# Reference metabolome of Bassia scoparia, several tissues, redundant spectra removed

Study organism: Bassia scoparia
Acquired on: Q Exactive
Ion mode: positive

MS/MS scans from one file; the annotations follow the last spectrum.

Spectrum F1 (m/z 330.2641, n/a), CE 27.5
>50% | 173.1175 [C9H17O3+]	109.1017 [C8H13+]	98.9847	81.0707 [C6H9+]	67.0551 [C5H7+]
15-50% | 277.2162 [C18H29O2+ (2 H2O + NH3 lost)]	155.1067 [C9H15O2+]	95.0860 [C7H11+]	93.0705 [C7H9+]	91.0549 [C7H7+]	83.0863 [C6H11+]	79.0549 [C6H7+]	69.0707 [C5H9+]	55.0551 [C4H7+]
Spectrum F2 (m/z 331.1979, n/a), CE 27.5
>50% | 147.0765 [C5H11N2O3+]	130.0501 [C5H8NO3+]	98.9847	86.0971 [C5H12N+]
15-50% | 210.0220	164.0165	157.1337 [C8H17N2O+]	129.1024 [C6H13N2O+]	84.0815 [C5H10N+]	84.0451 [C4H6NO+]	72.0816 [C4H10N+]	70.0660 [C4H8N+]
<15% | 209.0683	164.0708 [C9H10NO2+]
Spectrum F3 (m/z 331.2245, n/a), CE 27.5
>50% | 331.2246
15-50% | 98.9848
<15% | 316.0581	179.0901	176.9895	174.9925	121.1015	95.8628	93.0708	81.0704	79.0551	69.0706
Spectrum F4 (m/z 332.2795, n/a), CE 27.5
>50% | 332.2796 [precursor]	60.0453 [C2H6NO+]
15-50% | 314.2691 [C18H36NO3+ (H2O lost)]
<15% | 296.2587 [C18H34NO2+ (2 H2O lost)]	278.2481 [C18H32NO+ (3 H2O lost)]	109.1018 [C8H13+]	98.9847	95.0861 [C7H11+]	93.0705 [C7H9+]	91.0549 [C7H7+]	81.0706 [C6H9+]	79.0549 [C6H7+]	69.0708 [C5H9+]	67.0551 [C5H7+]
Spectrum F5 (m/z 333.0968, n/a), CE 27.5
>50% | 333.0970 [precursor]
15-50% | 315.0862 [C17H15O6+ (H2O lost)]	181.0497 [C9H9O4+]	149.0235 [C8H5O3+]	137.0598 [C8H9O2+]
<15% | 300.0631 [C16H12O6+•]	209.0445 [C10H9O5+]	183.0290 [C8H7O5+]	168.0054 [C7H4O5+•]	167.0705 [C9H11O3+]	157.0498 [C7H9O4+]	153.0547 [C8H9O3+]	149.0598 [C9H9O2+]	91.0549 [C7H7+]
Spectrum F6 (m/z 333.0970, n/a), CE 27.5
>50% | 333.0968 [precursor]
15-50% | 315.0863 [C17H15O6+ (H2O lost)]	209.0444 [C10H9O5+]	181.0496 [C9H9O4+]	149.0234 [C8H5O3+]	137.0598 [C8H9O2+]
<15% | 300.0626 [C16H12O6+•]	183.0289 [C8H7O5+]	168.0054 [C7H4O5+•]	157.0497 [C7H9O4+]	153.0545 [C8H9O3+]	149.0597 [C9H9O2+]	125.0600 [C7H9O2+]	97.0289 [C5H5O2+]
Spectrum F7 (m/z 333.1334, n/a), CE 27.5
>50% | 167.0705 [C9H11O3+]	137.0598 [C8H9O2+]
15-50% | 288.0996 [C16H16O5+•]
<15% | 303.1223	227.0708	211.0765	123.0445 [C7H7O2+]	122.0364	98.9847	91.0548	86.0973	84.0815	70.0659	56.9656
Spectrum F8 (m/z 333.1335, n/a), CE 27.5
>50% | 167.0704 [C9H11O3+]	137.0598 [C8H9O2+]
15-50% | 288.0992 [C16H16O5+•]
<15% | 303.1230 [C17H19O5+ (CH2O lost)]	227.0702	129.1023	123.0443 [C7H7O2+]	122.0365	121.0650	98.9847	91.0547	86.0970	84.0815	70.0660

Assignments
F1 (330.2641): Ion C18H36NO4+, likely [M+NH4]+ of C18H32O4; structure open. Confidence 0.96.
F2 (331.1979): Ion C14H27N4O5+, likely [M+H]+ of C14H26N4O5; structure open. Class: Polypeptides.
Candidates for C14H26N4O5 [M+H]+, with the chance of each: Ala-Leu-Gln, CC(C)CC(NC(=O)C(C)N)C(=O)NC(CCC(N)=O)C(=O)O, p=25% | Ala-Ile-Gln, CCC(C)C(NC(=O)C(C)N)C(=O)NC(CCC(N)=O)C(=O)O, p=11% | something else, p=64%
F3 (331.2245): Unassigned.
F4 (332.2795): Ion C18H38NO4+, likely [M+H]+ of C18H37NO4; structure open.
Candidates for C18H37NO4 [M+H]+, with the chance of each: OCC(O)CCCCCCCCCCC1CCC(O)C(CO)N1, p=14% | something else, p=86%
F5 (333.0968): Ion C17H17O7+, likely [M+H]+ of C17H16O7; structure open. Class: Isoflavonoids. Confidence 0.98.
F6 (333.0970): Ion C17H17O7+, likely [M+H]+ of C17H16O7; structure open. Class: Isoflavonoids.
F7 (333.1334): Ion formula C18H21O6+; adduct and structure open.
F8 (333.1335): Ion formula C18H21O6+; adduct and structure open. Confidence 0.99.
